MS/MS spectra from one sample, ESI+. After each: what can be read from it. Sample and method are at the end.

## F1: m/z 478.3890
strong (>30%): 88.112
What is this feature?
Ion formula C29H52NO4+; adduct and structure open. Class: Steroids and steroid derivatives. Estimated probability 0.94. Retention time: 19.7 min. Collision energy 30.
Peaks:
88.112 C5H14N+

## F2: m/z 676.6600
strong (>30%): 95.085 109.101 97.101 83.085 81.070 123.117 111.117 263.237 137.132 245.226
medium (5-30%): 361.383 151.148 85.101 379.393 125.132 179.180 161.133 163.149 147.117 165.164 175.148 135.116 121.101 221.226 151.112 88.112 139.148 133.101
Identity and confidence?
Likely formula C44H82O3 ([M+NH4]+, ion C44H86NO3+). Estimated probability 0.95. Retention time: 19.7 min. Collision energy 30.
Peaks:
81.070 C6H9+
83.085 C6H11+
85.101 C6H13+
95.085 C7H11+
97.101 C7H13+
109.101 C8H13+
111.117 C8H15+
121.101 C9H13+
123.117 C9H15+
125.132 C9H17+
133.101 C10H13+
135.116 C10H15+
137.132 C10H17+
139.148 C10H19+
147.117 C11H15+
151.112 C10H15O+
151.148 C11H19+
161.133 C12H17+
165.164 C12H21+
175.148 C13H19+
179.180 C13H23+
221.226 C16H29+
245.226 C18H29+
263.237 C18H31O+
379.393 C26H51O+

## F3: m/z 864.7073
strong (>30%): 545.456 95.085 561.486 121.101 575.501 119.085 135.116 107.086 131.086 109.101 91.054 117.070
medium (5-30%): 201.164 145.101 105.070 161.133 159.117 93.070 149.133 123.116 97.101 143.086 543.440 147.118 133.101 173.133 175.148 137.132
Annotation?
Best ion formula, uncertain: C55H94NO6+. Retention time: 19.7 min. Collision energy 30.
Peaks:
91.054 C7H7+
93.070 C7H9+
95.085 C7H11+
97.101 C7H13+
105.070 C8H9+
107.086 C8H11+
109.101 C8H13+
117.070 C9H9+
119.085 C9H11+
121.101 C9H13+
123.116 C9H15+
131.086 C10H11+
133.101 C10H13+
135.116 C10H15+
137.132 C10H17+
143.086 C11H11+
145.101 C11H13+
149.133 C11H17+
159.117 C12H15+
161.133 C12H17+
173.133 C13H17+
175.148 C13H19+
543.440 C35H59O4+
545.456 C35H61O4+
561.486 C36H65O4+
575.501 C37H67O4+

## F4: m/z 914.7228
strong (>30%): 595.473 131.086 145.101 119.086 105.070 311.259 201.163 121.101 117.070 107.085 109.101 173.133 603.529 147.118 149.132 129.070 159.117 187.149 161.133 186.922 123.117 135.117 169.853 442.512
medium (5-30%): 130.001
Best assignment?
Ion formula C59H96NO6+; adduct and structure open. Class: Glycerolipids. Estimated probability 0.99. Retention time: 19.7 min. Collision energy 30.
Peaks:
105.070 C8H9+
107.085 C8H11+
109.101 C8H13+
117.070 C9H9+
119.086 C9H11+
121.101 C9H13+
123.117 C9H15+
129.070 C10H9+
131.086 C10H11+
135.117 C10H15+
145.101 C11H13+
149.132 C11H17+
159.117 C12H15+
161.133 C12H17+
173.133 C13H17+
187.149 C14H19+
201.163 C15H21+
311.259 C22H33N+•
595.473 C39H63O4+

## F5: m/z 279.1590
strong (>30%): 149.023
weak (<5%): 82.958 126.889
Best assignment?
Ion formula C16H23O4+; adduct and structure open. Class: Benzene and substituted derivatives. Estimated probability 0.99. Retention time: 19.7 min. Collision energy 30.
Ranked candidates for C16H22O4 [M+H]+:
Dibutyl phthalate, CCCCOC(=O)c1ccccc1C(=O)OCCCC: 0.26
Diisobutyl phthalate, CC(C)COC(=O)c1ccccc1C(=O)OCC(C)C: 0.06
Octyl hydrogen phthalate, CCCCCCCCOC(=O)c1ccccc1C(=O)O: 0.05
not listed: 0.63
Peaks:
149.023 C8H5O3+

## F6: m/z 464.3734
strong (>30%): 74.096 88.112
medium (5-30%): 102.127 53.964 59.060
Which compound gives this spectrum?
Ion formula C28H50NO4+; adduct and structure open. Estimated probability 0.98. Retention time: 19.7 min. Collision energy 30.
Peaks:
74.096 C4H12N+
88.112 C5H14N+
102.127 C6H16N+

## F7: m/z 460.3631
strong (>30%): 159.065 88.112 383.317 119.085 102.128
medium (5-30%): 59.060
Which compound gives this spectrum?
Ion formula C25H50NO6+; adduct and structure open. Estimated probability 0.96. Retention time: 19.7 min. Collision energy 30.
Peaks:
119.085 C9H11+
159.065 C7H11O4+

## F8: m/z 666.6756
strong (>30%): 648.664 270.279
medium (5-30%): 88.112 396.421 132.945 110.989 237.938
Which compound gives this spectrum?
Likely formula C43H87NO3 ([M+H]+, ion C43H88NO3+). Class: Sphingolipids. Estimated probability 0.96. Retention time: 19.7 min. Collision energy 30.
Peaks:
88.112 C5H14N+
270.279 C17H36NO+
648.664 C43H86NO2+ loss of H2O

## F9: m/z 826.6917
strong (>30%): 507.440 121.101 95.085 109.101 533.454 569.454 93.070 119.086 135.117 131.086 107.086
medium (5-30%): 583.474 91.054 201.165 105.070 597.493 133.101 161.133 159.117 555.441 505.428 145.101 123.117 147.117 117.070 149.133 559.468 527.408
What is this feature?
Ion formula C52H92NO6+; adduct and structure open. Class: Glycerolipids. Estimated probability 1.00. Retention time: 19.7 min. Collision energy 30.
Peaks:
91.054 C7H7+
93.070 C7H9+
95.085 C7H11+
105.070 C8H9+
107.086 C8H11+
109.101 C8H13+
117.070 C9H9+
119.086 C9H11+
121.101 C9H13+
123.117 C9H15+
131.086 C10H11+
133.101 C10H13+
135.117 C10H15+
145.101 C11H13+
147.117 C11H15+
149.133 C11H17+
159.117 C12H15+
161.133 C12H17+
505.428 C35H55NO+•
507.440 C32H59O4+
527.408 C34H55O4+
533.454 C34H61O4+
555.441 C36H59O4+
569.454 C37H61O4+

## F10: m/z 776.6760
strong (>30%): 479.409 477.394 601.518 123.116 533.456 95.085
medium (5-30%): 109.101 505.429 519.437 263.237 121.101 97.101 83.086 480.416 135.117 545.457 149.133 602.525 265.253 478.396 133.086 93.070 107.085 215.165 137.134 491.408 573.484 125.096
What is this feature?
triacylglycerol; TG 45:3; C48H86O6; [M+NH4]+. Retention time: 19.7 min. Collision energy 30.
Peaks:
83.086 C6H11+
93.070 C7H9+
95.085 C7H11+
97.101 C7H13+
107.085 C8H11+
109.101 C8H13+
121.101 C9H13+
123.116 C9H15+
125.096 C8H13O+
135.117 C10H15+
149.133 C11H17+
263.237 C18H31O+
477.394 C30H53O4+
479.409 C30H55O4+
491.408 C31H55O4+
533.456 C34H61O4+
545.457 C35H61O4+
601.518 C39H69O4+
602.525 C39H70O4+•

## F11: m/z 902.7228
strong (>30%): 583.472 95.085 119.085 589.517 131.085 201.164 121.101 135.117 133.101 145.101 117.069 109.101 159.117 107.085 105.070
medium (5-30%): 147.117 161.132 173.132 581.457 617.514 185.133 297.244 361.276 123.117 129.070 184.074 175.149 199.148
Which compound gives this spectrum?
Level 3: TG 55:10 | C58H92O6 | [M+NH4]+. Sum composition; the individual chains are not resolved. Retention time: 19.7 min. Collision energy 30.
Peaks:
95.085 C7H11+
105.070 C8H9+
107.085 C8H11+
109.101 C8H13+
117.069 C9H9+
119.085 C9H11+
121.101 C9H13+
123.117 C9H15+
129.070 C10H9+
131.085 C10H11+
133.101 C10H13+
135.117 C10H15+
145.101 C11H13+
147.117 C11H15+
159.117 C12H15+
161.132 C12H17+
173.132 C13H17+
175.149 C13H19+
185.133 C14H17+
199.148 C15H19+
201.164 C15H21+
297.244 C21H31N+•
361.276 C26H35N+•
581.457 C38H61O4+
583.472 C38H63O4+
589.517 C38H69O4+
617.514 C39H69O5+

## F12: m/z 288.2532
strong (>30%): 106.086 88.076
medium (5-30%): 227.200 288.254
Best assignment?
Lauryl diethanolamide, CCCCCCCCCCCC(=O)N(CCO)CCO or a close isomer (C16H33NO3, [M+H]+). Class: Fatty Acyls. Estimated probability 0.99. Retention time: 19.7 min. Collision energy 30.
Ranked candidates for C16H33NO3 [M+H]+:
Lauryl diethanolamide, CCCCCCCCCCCC(=O)N(CCO)CCO: 0.16
not listed: 0.84
Peaks:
88.076 C4H10NO+
106.086 C4H12NO2+
227.200 C14H27O2+ loss of C2H7NO
288.254 precursor

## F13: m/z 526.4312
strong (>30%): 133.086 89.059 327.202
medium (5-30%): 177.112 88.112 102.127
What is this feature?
Ion formula C27H60NO8+; adduct and structure open. Class: Organooxygen compounds. Estimated probability 0.99. Retention time: 19.7 min. Collision energy 30.

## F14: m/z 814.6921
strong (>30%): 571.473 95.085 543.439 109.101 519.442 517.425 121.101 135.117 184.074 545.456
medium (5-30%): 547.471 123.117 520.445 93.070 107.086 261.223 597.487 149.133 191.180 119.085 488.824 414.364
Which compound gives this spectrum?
triacylglycerol; TG 48:5; C51H88O6; [M+NH4]+. Sum composition; the individual chains are not resolved. Retention time: 19.7 min. Collision energy 30.
Peaks:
93.070 C7H9+
95.085 C7H11+
107.086 C8H11+
109.101 C8H13+
119.085 C9H11+
121.101 C9H13+
123.117 C9H15+
135.117 C10H15+
149.133 C11H17+
517.425 C33H57O4+
543.439 C35H59O4+
545.456 C35H61O4+
547.471 C35H63O4+
597.487 C39H65O4+

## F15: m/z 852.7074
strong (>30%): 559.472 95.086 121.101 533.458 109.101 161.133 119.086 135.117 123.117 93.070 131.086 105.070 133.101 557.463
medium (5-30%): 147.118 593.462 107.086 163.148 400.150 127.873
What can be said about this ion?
Ion formula C54H94NO6+; adduct and structure open. Class: Glycerolipids. Estimated probability 1.00. Retention time: 19.7 min. Collision energy 30.
Peaks:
93.070 C7H9+
95.086 C7H11+
105.070 C8H9+
107.086 C8H11+
109.101 C8H13+
119.086 C9H11+
121.101 C9H13+
123.117 C9H15+
131.086 C10H11+
133.101 C10H13+
135.117 C10H15+
161.133 C12H17+
163.148 C12H19+
533.458 C37H59NO+•
559.472 C36H63O4+
593.462 C35H63NO6+•

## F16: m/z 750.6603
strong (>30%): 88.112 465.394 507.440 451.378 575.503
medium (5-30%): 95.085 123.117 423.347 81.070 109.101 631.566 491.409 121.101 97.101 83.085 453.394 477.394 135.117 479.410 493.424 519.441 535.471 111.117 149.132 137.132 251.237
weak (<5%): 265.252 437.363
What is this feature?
Ion formula C46H88NO6+; adduct and structure open. Class: Glycerolipids. Estimated probability 1.00. Retention time: 19.7 min. Collision energy 30.
Peaks:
81.070 C6H9+
83.085 C6H11+
95.085 C7H11+
97.101 C7H13+
109.101 C8H13+
111.117 C8H15+
121.101 C9H13+
123.117 C9H15+
135.117 C10H15+
137.132 C10H17+
149.132 C11H17+
251.237 C17H31O+
265.252 C18H33O+
423.347 C26H47O4+
437.363 C27H49O4+
451.378 C28H51O4+
453.394 C28H53O4+
465.394 C29H53O4+
477.394 C30H53O4+
479.410 C30H55O4+
491.409 C31H55O4+
493.424 C31H57O4+
507.440 C32H59O4+
519.441 C33H59O4+
535.471 C34H63O4+
575.503 C37H67O4+
631.566 C41H75O4+

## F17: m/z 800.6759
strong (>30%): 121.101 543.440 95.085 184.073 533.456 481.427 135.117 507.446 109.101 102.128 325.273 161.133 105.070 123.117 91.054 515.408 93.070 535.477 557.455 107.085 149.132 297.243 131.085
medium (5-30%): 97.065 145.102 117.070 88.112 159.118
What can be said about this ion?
The ion is best explained as C50H90NO6+. Retention time: 19.7 min. Collision energy 30.
Peaks:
88.112 C5H14N+
91.054 C7H7+
93.070 C7H9+
95.085 C7H11+
97.065 C6H9O+
102.128 C6H16N+
105.070 C8H9+
107.085 C8H11+
109.101 C8H13+
117.070 C9H9+
121.101 C9H13+
123.117 C9H15+
131.085 C10H11+
135.117 C10H15+
145.102 C11H13+
149.132 C11H17+
159.118 C12H15+
161.133 C12H17+
184.073 C9H12O4+•
325.273 C20H37O3+
481.427 C33H55NO+•
515.408 C33H55O4+
533.456 C34H61O4+
543.440 C35H59O4+
557.455 C36H61O4+

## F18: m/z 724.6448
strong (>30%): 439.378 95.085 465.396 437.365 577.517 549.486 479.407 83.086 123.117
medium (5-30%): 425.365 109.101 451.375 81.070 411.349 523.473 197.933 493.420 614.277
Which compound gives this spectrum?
[M+NH4]+ of TG 41:1, C44H82O6 (rule-based lipid annotation). Retention time: 19.7 min. Collision energy 30.
Peaks:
81.070 C6H9+
83.086 C6H11+
95.085 C7H11+
109.101 C8H13+
123.117 C9H15+
439.378 C27H51O4+
549.486 C35H65O4+
577.517 C37H69O4+

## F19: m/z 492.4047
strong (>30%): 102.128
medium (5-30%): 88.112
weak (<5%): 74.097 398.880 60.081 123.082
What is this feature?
Best ion formula, uncertain: C30H54NO4+. Estimated probability 0.65. Retention time: 19.7 min. Collision energy 30.
Peaks:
88.112 C5H14N+
102.128 C6H16N+

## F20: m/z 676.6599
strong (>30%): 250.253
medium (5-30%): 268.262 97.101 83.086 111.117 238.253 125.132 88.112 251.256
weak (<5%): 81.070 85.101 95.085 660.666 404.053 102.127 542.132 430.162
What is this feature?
Ion formula C44H86NO3+; adduct and structure open. Class: Sphingolipids. Estimated probability 0.98. Retention time: 19.7 min. Collision energy 30.
Peaks:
81.070 C6H9+
83.086 C6H11+
85.101 C6H13+
88.112 C5H14N+
95.085 C7H11+
97.101 C7H13+
102.127 C6H16N+
111.117 C8H15+
125.132 C9H17+
238.253 C16H32N+
250.253 C17H32N+
268.262 C17H34NO+

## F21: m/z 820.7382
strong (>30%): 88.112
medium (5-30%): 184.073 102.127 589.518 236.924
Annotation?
Ion formula C51H98NO6+; adduct and structure open. Class: Glycerolipids. Estimated probability 0.99. Retention time: 19.8 min. Collision energy 30.
Peaks:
184.073 C9H12O4+•
589.518 C38H69O4+

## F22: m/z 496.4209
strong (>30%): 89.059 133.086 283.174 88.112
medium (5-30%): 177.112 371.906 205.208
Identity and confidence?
Ion formula C26H58NO7+; adduct and structure open. Estimated probability 0.92. Retention time: 19.8 min. Collision energy 30.
Peaks:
283.174 C12H27O7+

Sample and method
Instrument: Thermo Orbitrap ID-X Tribrid
Run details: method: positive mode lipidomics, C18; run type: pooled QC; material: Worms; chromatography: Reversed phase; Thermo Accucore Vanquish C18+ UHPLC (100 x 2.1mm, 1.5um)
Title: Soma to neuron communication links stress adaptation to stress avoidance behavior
